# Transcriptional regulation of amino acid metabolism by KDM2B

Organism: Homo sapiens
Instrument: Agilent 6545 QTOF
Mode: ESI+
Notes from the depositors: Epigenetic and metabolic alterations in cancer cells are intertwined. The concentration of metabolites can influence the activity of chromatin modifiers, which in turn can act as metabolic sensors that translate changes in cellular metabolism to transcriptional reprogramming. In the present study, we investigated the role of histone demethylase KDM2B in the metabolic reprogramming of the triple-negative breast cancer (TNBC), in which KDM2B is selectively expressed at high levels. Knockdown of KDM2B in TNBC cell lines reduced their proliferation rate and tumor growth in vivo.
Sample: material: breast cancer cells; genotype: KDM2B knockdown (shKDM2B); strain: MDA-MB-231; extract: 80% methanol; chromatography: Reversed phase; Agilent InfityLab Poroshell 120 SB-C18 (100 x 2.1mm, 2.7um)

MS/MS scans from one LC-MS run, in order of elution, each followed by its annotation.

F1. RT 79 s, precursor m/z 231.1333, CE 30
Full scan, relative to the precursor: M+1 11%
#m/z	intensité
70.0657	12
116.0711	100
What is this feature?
The ion is C10H19N2O4+. Likely class: Carboxylic acids and derivatives. Estimated probability 1.00.
Annotated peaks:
  70.0657 C4H8N+
  116.0711 C5H10NO2+

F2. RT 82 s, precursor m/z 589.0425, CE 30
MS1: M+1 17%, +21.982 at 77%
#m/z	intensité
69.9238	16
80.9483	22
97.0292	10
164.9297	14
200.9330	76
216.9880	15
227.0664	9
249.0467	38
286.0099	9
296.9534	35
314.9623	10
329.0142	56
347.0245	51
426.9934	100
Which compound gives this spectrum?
[M+Na]+ of Uridine diphosphate glucose (C15H24N2O17P2); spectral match. O=c1ccn(C2OC(COP(=O)(O)OP(=O)(O)OC3OC(CO)C(O)C(O)C3O)C(O)C2O)c(=O)[nH]1 Regioisomers cannot be ruled out by MS2. Belongs to Nucleosides, nucleotides, and analogues / Pyrimidine nucleotides.
Annotated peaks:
  97.0292 C5H5O2+
  216.9880 C5H7NaO6P+
  227.0664 C9H11N2O5+
  249.0467 C5H13O11+
  329.0142 C12H9O11+
  426.9934 C9H14N2NaO12P2+

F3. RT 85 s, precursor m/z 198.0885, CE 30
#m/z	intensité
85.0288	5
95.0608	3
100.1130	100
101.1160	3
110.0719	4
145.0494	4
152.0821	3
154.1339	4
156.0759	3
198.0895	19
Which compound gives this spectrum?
The ion is C8H17KNO2+. Another ion of the same compound would help confirm this. Estimated probability 0.97.
Annotated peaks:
  85.0288 C4H5O2+
  100.1130 C6H14N+ (C2H3KO2 lost)
  198.0895 C8H17KNO2+ (precursor)

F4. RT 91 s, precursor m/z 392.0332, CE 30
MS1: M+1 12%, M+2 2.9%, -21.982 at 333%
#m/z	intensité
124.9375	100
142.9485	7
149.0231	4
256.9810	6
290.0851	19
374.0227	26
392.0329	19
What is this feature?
No confident match or formula.

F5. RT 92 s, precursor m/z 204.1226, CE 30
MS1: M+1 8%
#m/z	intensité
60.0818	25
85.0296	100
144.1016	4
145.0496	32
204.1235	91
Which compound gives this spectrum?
Putatively Acetylcarnitine (C9H18NO4, [M]+): C(C(CC(=O)O)OC(C)=O)[N+](C)(C)C In shorthand, CAR 2:0. Class: Lipids and lipid-like molecules > Fatty Acyls.
Annotated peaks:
  60.0818 C3H10N+ protonated trimethylamine
  85.0296 C4H5O2+ acylcarnitine marker
  144.1016 C7H14NO2+ (C2H4O2 lost)
  145.0496 C6H9O4+ (*CC(CC(=O)O)OC(C)=O)
  204.1235 C9H18NO4+ (precursor)

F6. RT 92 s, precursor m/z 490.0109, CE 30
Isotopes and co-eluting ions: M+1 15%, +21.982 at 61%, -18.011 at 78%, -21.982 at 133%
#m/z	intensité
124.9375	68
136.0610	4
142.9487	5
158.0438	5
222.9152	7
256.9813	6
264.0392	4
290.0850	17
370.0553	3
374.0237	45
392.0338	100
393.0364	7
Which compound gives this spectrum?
Unknown.

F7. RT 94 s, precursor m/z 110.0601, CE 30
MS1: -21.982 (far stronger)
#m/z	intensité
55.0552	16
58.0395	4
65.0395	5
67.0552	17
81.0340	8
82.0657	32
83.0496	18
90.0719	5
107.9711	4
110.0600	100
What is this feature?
The ion is C6H8NO+. Estimated probability 0.97.
Annotated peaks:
  55.0552 C4H7+ (C2HNO lost)
  65.0395 C5H5+ (CH3NO lost)
  67.0552 C5H7+ (HNCO lost)
  81.0340 C5H5O+ (CH3N lost)
  82.0657 C5H8N+ (CO lost)
  83.0496 C5H7O+ (HCN lost)
  110.0600 C6H8NO+ (precursor)

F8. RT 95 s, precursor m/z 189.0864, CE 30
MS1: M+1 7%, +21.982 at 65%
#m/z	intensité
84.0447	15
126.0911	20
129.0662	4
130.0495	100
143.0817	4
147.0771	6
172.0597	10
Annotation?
The ion is C7H13N2O4+. Likely class: Carboxylic acids and derivatives. Estimated probability 1.00.
Annotated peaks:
  84.0447 C4H6NO+
  129.0662 C5H9N2O2+ (C2H4O2 lost)
  130.0495 C5H8NO3+ (C2H5NO lost)
  147.0771 C5H11N2O3+ (C2H2O lost)
